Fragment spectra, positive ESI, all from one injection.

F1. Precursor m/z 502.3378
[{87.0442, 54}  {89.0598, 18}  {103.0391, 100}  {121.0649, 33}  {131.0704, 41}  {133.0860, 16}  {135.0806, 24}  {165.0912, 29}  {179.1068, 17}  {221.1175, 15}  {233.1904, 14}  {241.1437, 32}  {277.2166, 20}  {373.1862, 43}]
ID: Ion formula C26H48NO8+; adduct and structure open. (p = 0.99). Retention time: 629 s.
Peaks:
  373.1862 C18H29O8+
  277.2166 C18H29O2+
  241.1437 C13H21O4+
  233.1904 C16H25O+
  221.1175 C13H17O3+
  179.1068 C11H15O2+
  165.0912 C10H13O2+
  135.0806 C9H11O+
  133.0860 C6H13O3+
  131.0704 C6H11O3+
  121.0649 C8H9O+
  103.0391 C4H7O3+
  89.0598 C4H9O2+
  87.0442 C4H7O2+

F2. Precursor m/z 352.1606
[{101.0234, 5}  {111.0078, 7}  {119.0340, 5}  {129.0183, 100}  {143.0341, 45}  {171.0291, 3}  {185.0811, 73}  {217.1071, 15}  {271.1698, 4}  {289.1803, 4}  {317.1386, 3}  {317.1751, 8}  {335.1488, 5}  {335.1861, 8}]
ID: Likely formula C14H22O9 ([M+NH4]+, ion C14H26NO9+). Likely class: Carboxylic acids and derivatives. (p = 0.98). Retention time: 466 s.
Peaks:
  217.1071 C10H17O5+
  185.0811 C9H13O4+
  143.0341 C6H7O4+
  129.0183 C5H5O4+
  119.0340 C4H7O4+
  111.0078 C5H3O3+
  101.0234 C4H5O3+

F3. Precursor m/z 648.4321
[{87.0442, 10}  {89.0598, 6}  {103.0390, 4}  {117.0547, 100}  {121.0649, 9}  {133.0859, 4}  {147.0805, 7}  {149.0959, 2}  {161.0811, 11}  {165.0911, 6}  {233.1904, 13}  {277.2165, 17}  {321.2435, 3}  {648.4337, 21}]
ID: Likely formula C33H58O11 ([M+NH4]+, ion C33H62NO11+). Likely class: Benzene and substituted derivatives. (p = 0.98). Retention time: 645 s.
Chance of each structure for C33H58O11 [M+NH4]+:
  COC(=O)COCCOCCOCCOCCOCCOCCOCCOCCOc1ccc(C(C)(C)CC(C)(C)C)cc1 (in silico): 0.19
  CCCCCCCCc1ccc(OCCOCCOCCOCCOCCOCCOCCOCCOCC(=O)OC)cc1: 0.04
  none of these: 0.77
Peaks:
  648.4337 C33H62NO11+ (precursor)
  277.2165 C18H29O2+
  233.1904 C16H25O+
  165.0911 C10H13O2+
  161.0811 C7H13O4+
  147.0805 C10H11O+
  133.0859 C6H13O3+
  121.0649 C8H9O+
  117.0547 C5H9O3+
  103.0390 C4H7O3+
  89.0598 C4H9O2+
  87.0442 C4H7O2+

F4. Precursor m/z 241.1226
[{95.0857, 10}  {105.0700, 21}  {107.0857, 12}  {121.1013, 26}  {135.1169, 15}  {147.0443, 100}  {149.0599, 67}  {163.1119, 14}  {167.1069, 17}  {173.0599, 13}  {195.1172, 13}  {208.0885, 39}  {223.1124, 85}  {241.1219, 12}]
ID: Ion formula C16H17O2+; adduct and structure open. (p = 1.00). Retention time: 509 s.
Peaks:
  241.1219 C16H17O2+ (precursor)
  223.1124 C16H15O+
  208.0885 C15H12O+•
  195.1172 C15H15+
  173.0599 C11H9O2+
  149.0599 C9H9O2+
  147.0443 C9H7O2+
  121.1013 C9H13+
  107.0857 C8H11+
  105.0700 C8H9+
  95.0857 C7H11+

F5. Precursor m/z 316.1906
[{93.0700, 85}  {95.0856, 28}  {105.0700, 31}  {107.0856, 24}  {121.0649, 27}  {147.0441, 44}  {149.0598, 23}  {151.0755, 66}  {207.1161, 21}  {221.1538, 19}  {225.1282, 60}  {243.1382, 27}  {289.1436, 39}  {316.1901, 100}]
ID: Ion formula C19H26NO3+; adduct and structure open. (p = 0.99). Retention time: 522 s.
Peaks:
  316.1901 C19H26NO3+ (precursor)
  243.1382 C16H19O2+
  225.1282 C16H17O+
  221.1538 C14H21O2+
  207.1161 C16H15+
  151.0755 C9H11O2+
  149.0598 C9H9O2+
  147.0441 C9H7O2+
  121.0649 C8H9O+
  107.0856 C8H11+
  105.0700 C8H9+
  95.0856 C7H11+
  93.0700 C7H9+

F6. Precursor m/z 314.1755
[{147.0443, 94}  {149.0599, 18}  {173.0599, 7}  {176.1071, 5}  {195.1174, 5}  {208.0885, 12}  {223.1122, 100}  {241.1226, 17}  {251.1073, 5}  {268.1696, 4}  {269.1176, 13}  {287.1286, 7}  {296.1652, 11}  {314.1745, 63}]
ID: Ion formula C19H24NO3+; adduct and structure open. (p = 0.99). Retention time: 541 s.
Peaks:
  314.1745 C19H24NO3+ (precursor)
  296.1652 C19H22NO2+
  269.1176 C17H17O3+
  268.1696 C18H22NO+
  251.1073 C17H15O2+
  241.1226 C16H17O2+
  223.1122 C16H15O+
  208.0885 C15H12O+•
  195.1174 C15H15+
  176.1071 C11H14NO+
  173.0599 C11H9O2+
  149.0599 C9H9O2+
  147.0443 C9H7O2+

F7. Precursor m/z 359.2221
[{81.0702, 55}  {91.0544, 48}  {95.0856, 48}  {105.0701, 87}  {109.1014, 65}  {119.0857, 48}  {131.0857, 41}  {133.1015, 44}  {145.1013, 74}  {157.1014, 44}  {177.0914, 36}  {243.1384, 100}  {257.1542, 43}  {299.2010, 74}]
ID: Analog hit: FA 20:5;O | [M+H-H2O]+ | delta +58.0055 | +C2H2O2. 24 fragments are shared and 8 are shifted. That gives C22H31O4+. The link is tentative. Retention time: 637 s.
Peaks:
  299.2010 C20H27O2+
  257.1542 C17H21O2+
  243.1384 C16H19O2+
  177.0914 C11H13O2+
  157.1014 C12H13+
  145.1013 C11H13+
  133.1015 C10H13+
  131.0857 C10H11+
  119.0857 C9H11+
  109.1014 C8H13+
  105.0701 C8H9+
  95.0856 C7H11+
  91.0544 C7H7+
  81.0702 C6H9+

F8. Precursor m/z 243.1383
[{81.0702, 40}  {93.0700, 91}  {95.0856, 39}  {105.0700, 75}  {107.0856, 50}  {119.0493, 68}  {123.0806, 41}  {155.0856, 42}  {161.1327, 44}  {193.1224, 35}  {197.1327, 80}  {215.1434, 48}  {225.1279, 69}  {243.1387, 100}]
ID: Ion formula C16H19O2+; adduct and structure open. (p = 1.00). Retention time: 472 s.
Peaks:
  243.1387 C16H19O2+ (precursor)
  225.1279 C16H17O+
  215.1434 C15H19O+
  197.1327 C15H17+
  193.1224 C12H17O2+
  161.1327 C12H17+
  155.0856 C12H11+
  123.0806 C8H11O+
  119.0493 C8H7O+
  107.0856 C8H11+
  105.0700 C8H9+
  95.0856 C7H11+
  93.0700 C7H9+
  81.0702 C6H9+

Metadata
Source given for the study: environmental samples
Acquired on: Q Exactive
Study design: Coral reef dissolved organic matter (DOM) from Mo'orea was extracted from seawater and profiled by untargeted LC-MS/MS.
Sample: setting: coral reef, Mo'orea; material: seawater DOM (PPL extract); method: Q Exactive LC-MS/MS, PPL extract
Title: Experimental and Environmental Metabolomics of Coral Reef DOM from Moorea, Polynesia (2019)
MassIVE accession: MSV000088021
